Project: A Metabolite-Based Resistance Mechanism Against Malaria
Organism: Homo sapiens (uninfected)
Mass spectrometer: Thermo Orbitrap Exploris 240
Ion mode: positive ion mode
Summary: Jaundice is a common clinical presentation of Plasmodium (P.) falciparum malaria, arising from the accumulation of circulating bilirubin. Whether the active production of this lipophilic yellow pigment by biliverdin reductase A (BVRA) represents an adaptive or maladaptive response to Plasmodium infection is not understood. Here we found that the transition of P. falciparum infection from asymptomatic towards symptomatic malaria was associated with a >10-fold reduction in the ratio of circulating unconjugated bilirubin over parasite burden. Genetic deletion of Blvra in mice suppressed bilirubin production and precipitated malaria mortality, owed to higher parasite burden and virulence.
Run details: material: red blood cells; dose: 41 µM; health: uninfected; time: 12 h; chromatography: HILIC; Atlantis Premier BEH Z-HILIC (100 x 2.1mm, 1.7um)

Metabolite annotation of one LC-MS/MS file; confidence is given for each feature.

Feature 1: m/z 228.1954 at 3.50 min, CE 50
55.054; 1000 "C4H7+"
95.085; 995 "C7H11+"
67.054; 872 "C5H7+"
57.899; 709
54.931; 563
ID: Ion formula C13H26NO2+; adduct and structure open.

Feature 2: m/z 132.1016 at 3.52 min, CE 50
86.096; 1000 "C5H12N+"
69.070; 101 "C5H9+"
57.072; 91
51.032; 87
54.018; 86
86.869; 84
89.121; 80
ID: C6H14NO2+; most likely C6H13NO2 as [M+H]+. No structure assigned. Likely class: Carboxylic acids and derivatives.
Candidates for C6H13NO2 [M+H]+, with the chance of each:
- Leucine, CC(C)CC(N)C(=O)O: 34%
- Isoleucine, CCC(C)C(N)C(=O)O: 6%
- something else: 60%

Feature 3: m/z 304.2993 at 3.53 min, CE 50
91.054; 1000 "C7H7+"
304.300; 488 "C21H38N+ precursor"
58.065; 345 "C3H8N+"
212.237; 227 "C14H30N+"
109.039; 14
295.911; 14
59.911; 13
ID: Ion formula C21H38N+; adduct and structure open. Likely class: Benzene and substituted derivatives.

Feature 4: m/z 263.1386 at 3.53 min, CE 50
158.060; 1000 "C10H8NO+"
130.065; 629 "C9H8N+"
176.070; 516 "C10H10NO2+"
132.045; 430 "C8H6NO+"
181.796; 317
203.139; 295
ID: Ion formula C14H19N2O3+; adduct and structure open.
Candidates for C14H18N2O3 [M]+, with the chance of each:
- C[N+](C)(C)C(Cc1c[nH]c2ccc(O)cc12)C(=O)[O-]: 18%
- something else: 82%

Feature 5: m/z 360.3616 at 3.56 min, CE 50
91.054; 1000 "C7H7+"
360.364; 501 "C25H46N+ precursor"
67.968; 198
154.969; 193
358.296; 192
77.968; 164
ID: Ion formula C25H46N+; adduct and structure open. Likely class: Benzene and substituted derivatives.
